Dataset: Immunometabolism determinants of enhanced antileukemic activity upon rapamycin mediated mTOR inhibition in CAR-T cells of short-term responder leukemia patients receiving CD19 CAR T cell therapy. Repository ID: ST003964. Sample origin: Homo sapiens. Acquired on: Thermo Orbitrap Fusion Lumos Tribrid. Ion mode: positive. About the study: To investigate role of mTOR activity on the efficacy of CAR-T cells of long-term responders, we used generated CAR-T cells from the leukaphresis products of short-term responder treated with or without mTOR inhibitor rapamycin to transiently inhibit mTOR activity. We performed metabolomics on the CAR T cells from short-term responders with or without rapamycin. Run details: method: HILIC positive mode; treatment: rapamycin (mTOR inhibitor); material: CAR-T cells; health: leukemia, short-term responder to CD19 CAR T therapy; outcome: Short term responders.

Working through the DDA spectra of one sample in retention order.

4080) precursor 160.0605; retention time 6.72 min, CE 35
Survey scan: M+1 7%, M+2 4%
(41.038 9) [C3H5+], (42.034 6) [C2H4N+], (43.018 7) [C2H3O+], (44.049 27) [C2H6N+], (45.033 7) [C2H5O+], (54.034 4) [C3H4N+], (55.018 5) [C3H3O+], (56.049 5) [C3H6N+], (57.033 7) [C3H5O+], (58.029 10) [C2H4NO+], (60.044 26) [C2H6NO+], (68.049 25) [C4H6N+ (C2H4O4 lost)], (69.033 16) [C4H5O+ (C2H5NO3 lost)], (70.029 14) [C3H4NO+ (C3H6O3 lost)], (71.013 6) [C3H3O2+ (C3H7NO2 lost)], (72.044 67) [C3H6NO+ (C3H4O3 lost)], (73.028 6) [C3H5O2+ (C3H5NO2 lost)], (82.029 4) [C4H4NO+ (C2H6O3 lost)], (83.036 17), (83.056 8), (84.044 12) [C4H6NO+ (C2H4O3 lost)], (85.028 22) [C4H5O2+ (C2H5NO2 lost)], (86.060 7) [C4H8NO+ (C2H2O3 lost)], (95.060 3), (96.044 24) [C5H6NO+ (CH2O2 + H2O lost)], (96.063 10), (97.028 19) [C5H5O2+ (CH5NO2 lost)], (100.039 22) [C4H6NO2+ (C2H4O2 lost)], (101.047 31), (112.058 9), (114.055 18) [C5H8NO2+ (CH2O2 lost)], (124.039 5) [C6H6NO2+ (2 H2O lost)], (125.023 8) [C6H5O3+ (H2O + NH3 lost)], (142.050 9) [C6H8NO3+ (H2O lost)], (143.034 9) [C6H7O4+ (NH3 lost)], (160.060 100) [C6H10NO4+ precursor]
What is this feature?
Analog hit: 2-amino-3,4,5,6-tetrahydroxyhexanal | NC(C=O)C(O)C(O)C(O)CO | [M+H-H2O]+ | delta -2.0157 | -H2. That gives C6H10NO4+. The link is tentative.

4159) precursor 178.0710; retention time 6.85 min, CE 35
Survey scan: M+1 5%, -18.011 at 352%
(41.038 24) [C3H5+], (42.034 14) [C2H4N+], (43.018 21) [C2H3O+], (44.049 13) [C2H6N+], (45.033 11) [C2H5O+], (49.028 6) [CH5O2+], (55.018 24) [C3H3O+], (56.049 22) [C3H6N+], (57.033 10) [C3H5O+], (58.065 14) [C3H8N+], (60.044 98) [C2H6NO+], (61.028 27) [C2H5O2+], (69.033 19) [C4H5O+], (73.028 18) [C3H5O2+], (74.060 7) [C3H8NO+], (84.044 100) [C4H6NO+ (C2H6O4 lost)], (85.028 65) [C4H5O2+ (C2H7NO3 lost)], (87.044 7) [C4H7O2+ (C2H5NO3 lost)], (91.054 39), (92.057 11), (96.044 14) [C5H6NO+ (CH6O4 lost)], (97.028 14) [C5H5O2+ (CH7NO3 lost)], (98.026 7), (101.047 7), (102.055 93) [C4H8NO2+ (C2H4O3 lost)], (114.054 7) [C5H8NO2+ (CH2O2 + H2O lost)], (114.902 6), (119.049 10), (120.081 16), (125.023 7) [C6H5O3+ (2 H2O + NH3 lost)], (135.100 19), (137.045 10), (140.967 7), (143.034 14) [C6H7O4+ (H2O + NH3 lost)], (148.087 6), (160.060 11) [C6H10NO4+ (H2O lost)]
What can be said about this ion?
Composition C6H12NO5+; not identified further. (p = 0.99)

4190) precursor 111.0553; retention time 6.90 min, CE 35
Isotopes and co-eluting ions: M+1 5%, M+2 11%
(41.038 3) [C3H5+ (C2H2N2O lost)], (42.034 3) [C2H4N+ (C3H3NO lost)], (43.018 4) [C2H3O+ (C3H4N2 lost)], (54.034 1) [C3H4N+ (C2H3NO lost)], (55.054 2) [C4H7+ (CN2O lost)], (56.049 18) [C3H6N+ (C2HNO lost)], (66.034 2) [C4H4N+ (CH3NO lost)], (67.018 1) [C4H3O+ (CH4N2 lost)], (68.049 1) [C4H6N+ (HNCO lost)], (70.029 1) [C3H4NO+ (C2H3N lost)], (70.040 1), (70.065 1), (82.052 9), (83.060 4) [C4H7N2+ (CO lost)], (83.085 1), (84.044 2) [C4H6NO+ (HCN lost)], (84.070 1), (93.045 6) [C5H5N2+ (H2O lost)], (93.070 1), (94.029 6) [C5H4NO+ (NH3 lost)], (94.065 1), (96.068 3), (96.100 1), (111.055 100) [C5H7N2O+ precursor]
Identity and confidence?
Composition C5H7N2O+; not identified further. May be an in-source fragment. (p = 1.00)

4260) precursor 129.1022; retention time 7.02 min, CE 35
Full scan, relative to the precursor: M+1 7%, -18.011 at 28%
(41.038 8) [C3H5+ (C3H8N2O lost)], (42.034 16) [C2H4N+ (C4H9NO lost)], (43.018 3) [C2H3O+ (C4H10N2 lost)], (44.013 2) [CH2NO+ (C5H11N lost)], (44.049 30) [C2H6N+ (C4H7NO lost)], (55.054 4) [C4H7+ (C2H6N2O lost)], (56.049 4) [C3H6N+ (C3H7NO lost)], (57.057 4), (59.060 12) [C2H7N2+ (C4H6O lost)], (67.054 9) [C5H7+ (CH6N2O lost)], (68.049 17) [C4H6N+ (C2H7NO lost)], (69.070 7) [C5H9+ (CH4N2O lost)], (70.065 9) [C4H8N+ (C2H5NO lost)], (71.049 4) [C4H7O+ (C2H6N2 lost)], (72.081 16) [C4H10N+ (C2H3NO lost)], (82.052 7), (83.060 3) [C4H7N2+ (C2H6O lost)], (84.044 3) [C4H6NO+ (C2H7N lost)], (84.081 6) [C5H10N+ (CH3NO lost)], (85.076 3) [C4H9N2+ (C2H4O lost)], (88.050 14), (88.076 3) [C4H10NO+ (C2H3N lost)], (94.065 12) [C6H8N+ (H2O + NH3 lost)], (96.068 3), (111.055 4), (111.091 27) [C6H11N2+ (H2O lost)], (112.075 18) [C6H10NO+ (NH3 lost)], (129.102 100) [C6H13N2O+ precursor]
What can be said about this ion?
Composition C6H13N2O+; not identified further. (p = 0.94)

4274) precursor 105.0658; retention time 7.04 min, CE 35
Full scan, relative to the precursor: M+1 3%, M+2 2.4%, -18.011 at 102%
(43.018 62) [C2H3O+ (CH6N2O lost)], (45.045 70), (60.044 16) [C2H6NO+ (CH3NO lost)], (61.028 41) [C2H5O2+ (CH4N2 lost)], (87.055 100) [C3H7N2O+ (H2O lost)], (105.066 39) [C3H9N2O2+ precursor]
What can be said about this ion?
C3H9N2O2+; most likely C3H8N2O2 as [M+H]+. No structure assigned. (p = 0.94).
Ranked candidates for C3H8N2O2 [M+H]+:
  0.07 3-hydrazinylpropanoic acid, NNCCC(=O)O
  0.07 CN=NC(C)(O)O (in silico)
  0.86 something else
